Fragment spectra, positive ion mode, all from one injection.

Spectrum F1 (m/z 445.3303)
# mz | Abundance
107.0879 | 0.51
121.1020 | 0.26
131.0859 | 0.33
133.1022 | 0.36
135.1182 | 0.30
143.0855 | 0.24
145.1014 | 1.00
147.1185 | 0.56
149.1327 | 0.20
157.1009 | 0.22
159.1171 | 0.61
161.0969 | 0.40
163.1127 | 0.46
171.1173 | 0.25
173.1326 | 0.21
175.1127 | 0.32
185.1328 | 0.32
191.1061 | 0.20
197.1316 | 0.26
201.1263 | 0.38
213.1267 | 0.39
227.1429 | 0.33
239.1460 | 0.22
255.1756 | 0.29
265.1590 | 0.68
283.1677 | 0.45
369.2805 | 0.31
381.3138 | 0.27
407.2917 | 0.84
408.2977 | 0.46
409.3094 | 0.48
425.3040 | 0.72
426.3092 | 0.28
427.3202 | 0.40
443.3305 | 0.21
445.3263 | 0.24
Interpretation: Composition C28H45O4+; not identified further. Retention time: 6.8 min.
Peak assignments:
- 121.1020 C9H13+
- 131.0859 C10H11+
- 133.1022 C10H13+
- 135.1182 C10H15+
- 143.0855 C11H11+
- 145.1014 C11H13+
- 149.1327 C11H17+
- 157.1009 C12H13+
- 159.1171 C12H15+
- 161.0969 C11H13O+
- 163.1127 C11H15O+
- 171.1173 C13H15+
- 173.1326 C13H17+
- 175.1127 C12H15O+
- 185.1328 C14H17+
- 191.1061 C12H15O2+
- 213.1267 C15H17O+
- 227.1429 C16H19O+
- 255.1756 C18H23O+ loss of C10H22O3
- 369.2805 C25H37O2+ loss of C3H8O2
- 409.3094 C28H41O2+ loss of 2 H2O
- 427.3202 C28H43O3+ loss of H2O

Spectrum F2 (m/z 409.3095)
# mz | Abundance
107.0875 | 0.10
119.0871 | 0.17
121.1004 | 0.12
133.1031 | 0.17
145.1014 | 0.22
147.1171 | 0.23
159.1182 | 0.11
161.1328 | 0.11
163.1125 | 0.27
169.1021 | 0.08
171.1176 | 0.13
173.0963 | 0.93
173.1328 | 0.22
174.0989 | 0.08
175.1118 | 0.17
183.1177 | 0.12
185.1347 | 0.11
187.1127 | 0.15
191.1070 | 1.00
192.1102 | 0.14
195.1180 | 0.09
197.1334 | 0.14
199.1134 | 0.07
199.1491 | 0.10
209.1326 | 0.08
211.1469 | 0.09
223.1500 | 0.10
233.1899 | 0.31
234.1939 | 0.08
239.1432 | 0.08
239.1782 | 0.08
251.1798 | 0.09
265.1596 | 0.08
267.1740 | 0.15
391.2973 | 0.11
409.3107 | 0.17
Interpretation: Tentative composition C28H41O2+. Retention time: 7.4 min.
Peak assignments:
- 145.1014 C11H13+
- 147.1171 C11H15+
- 159.1182 C12H15+
- 161.1328 C12H17+
- 163.1125 C11H15O+
- 169.1021 C13H13+
- 171.1176 C13H15+
- 173.0963 C12H13O+
- 173.1328 C13H17+
- 175.1118 C12H15O+
- 183.1177 C14H15+
- 187.1127 C13H15O+
- 191.1070 C12H15O2+
- 195.1180 C15H15+
- 197.1334 C15H17+
- 199.1134 C14H15O+
- 199.1491 C15H19+
- 209.1326 C16H17+
- 223.1500 C17H19+ loss of C11H22O2
- 233.1899 C16H25O+ loss of C12H16O
- 239.1432 C17H19O+ loss of C11H22O
- 251.1798 C19H23+ loss of C9H18O2
- 265.1596 C19H21O+ loss of C9H20O
- 267.1740 C19H23O+ loss of C9H18O
- 409.3107 C28H41O2+ precursor

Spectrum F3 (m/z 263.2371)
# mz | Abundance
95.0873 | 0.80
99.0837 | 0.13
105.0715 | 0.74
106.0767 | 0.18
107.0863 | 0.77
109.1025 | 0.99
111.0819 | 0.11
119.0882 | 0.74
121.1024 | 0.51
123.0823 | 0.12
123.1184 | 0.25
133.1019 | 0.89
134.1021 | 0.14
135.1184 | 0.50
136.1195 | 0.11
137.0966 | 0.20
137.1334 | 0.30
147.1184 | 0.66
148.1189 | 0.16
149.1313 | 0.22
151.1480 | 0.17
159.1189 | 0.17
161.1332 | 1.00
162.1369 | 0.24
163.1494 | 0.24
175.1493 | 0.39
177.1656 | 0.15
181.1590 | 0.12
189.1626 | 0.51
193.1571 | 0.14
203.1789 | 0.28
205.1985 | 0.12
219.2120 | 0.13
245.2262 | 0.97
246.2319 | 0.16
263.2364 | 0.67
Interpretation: Composition C18H31O+; not identified further. Class: Fatty Acyls. Retention time: 7.4 min.
Peak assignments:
- 107.0863 C8H11+ loss of C10H20O
- 109.1025 C8H13+ loss of C10H18O
- 111.0819 C7H11O+ loss of C11H20
- 121.1024 C9H13+ loss of C9H18O
- 123.1184 C9H15+ loss of C9H16O
- 133.1019 C10H13+ loss of C8H18O
- 135.1184 C10H15+ loss of C8H16O
- 137.0966 C9H13O+ loss of C9H18
- 137.1334 C10H17+ loss of C8H14O
- 147.1184 C11H15+ loss of C7H16O
- 151.1480 C11H19+ loss of C7H12O
- 161.1332 C12H17+ loss of C6H14O
- 163.1494 C12H19+ loss of C6H12O
- 175.1493 C13H19+ loss of C5H12O
- 181.1590 C12H21O+ loss of C6H10
- 203.1789 C15H23+ loss of C3H8O
- 219.2120 C16H27+ loss of C2H4O
- 245.2262 C18H29+ loss of H2O
- 263.2364 C18H31O+ precursor

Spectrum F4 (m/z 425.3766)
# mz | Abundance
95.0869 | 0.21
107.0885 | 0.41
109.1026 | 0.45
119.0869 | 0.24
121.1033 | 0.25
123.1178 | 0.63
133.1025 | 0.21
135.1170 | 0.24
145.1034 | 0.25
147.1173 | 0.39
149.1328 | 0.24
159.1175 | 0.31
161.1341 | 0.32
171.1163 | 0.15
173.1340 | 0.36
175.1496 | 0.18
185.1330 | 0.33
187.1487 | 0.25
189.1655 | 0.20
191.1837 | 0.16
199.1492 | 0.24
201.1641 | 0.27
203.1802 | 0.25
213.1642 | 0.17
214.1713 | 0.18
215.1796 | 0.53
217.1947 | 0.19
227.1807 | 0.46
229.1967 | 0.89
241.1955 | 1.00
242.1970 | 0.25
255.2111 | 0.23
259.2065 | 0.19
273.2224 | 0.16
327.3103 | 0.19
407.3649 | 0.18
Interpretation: Composition C30H49O+; not identified further. Class: Prenol lipids. Retention time: 7.7 min.
Peak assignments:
- 95.0869 C7H11+
- 109.1026 C8H13+
- 119.0869 C9H11+
- 123.1178 C9H15+
- 133.1025 C10H13+
- 135.1170 C10H15+
- 147.1173 C11H15+
- 149.1328 C11H17+
- 159.1175 C12H15+
- 161.1341 C12H17+
- 171.1163 C13H15+
- 173.1340 C13H17+
- 175.1496 C13H19+
- 185.1330 C14H17+
- 187.1487 C14H19+
- 189.1655 C14H21+
- 199.1492 C15H19+
- 201.1641 C15H21+
- 203.1802 C15H23+
- 213.1642 C16H21+
- 214.1713 C16H22+•
- 215.1796 C16H23+
- 217.1947 C16H25+
- 227.1807 C17H23+ loss of C13H26O
- 229.1967 C17H25+ loss of C13H24O
- 241.1955 C18H25+ loss of C12H24O
- 255.2111 C19H27+ loss of C11H22O
- 259.2065 C18H27O+ loss of C12H22
- 273.2224 C19H29O+ loss of C11H20

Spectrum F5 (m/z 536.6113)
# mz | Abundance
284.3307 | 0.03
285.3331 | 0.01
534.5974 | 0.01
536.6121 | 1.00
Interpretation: Composition C37H78N+; not identified further. Class: Organonitrogen compounds. Retention time: 8.3 min.
Peak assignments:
- 284.3307 C19H42N+
- 536.6121 C37H78N+ precursor
Ranked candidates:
- N-methyl-N-octadecyloctadecan-1-amine, CCCCCCCCCCCCCCCCCCN(C)CCCCCCCCCCCCCCCCCC as [M+H]+ (37%)
- heptadecyl-dimethyl-octadecylazanium, CCCCCCCCCCCCCCCCCC[N+](C)(C)CCCCCCCCCCCCCCCCC as [M]+ (19%)
- not listed (44%)

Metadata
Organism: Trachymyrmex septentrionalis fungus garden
Mass spectrometer: maXis
This injection: material: fungus garden; extract: dichloromethane:methanol 2:1; method: C18 reversed phase, ESI positive, maXis Q-TOF
Dataset: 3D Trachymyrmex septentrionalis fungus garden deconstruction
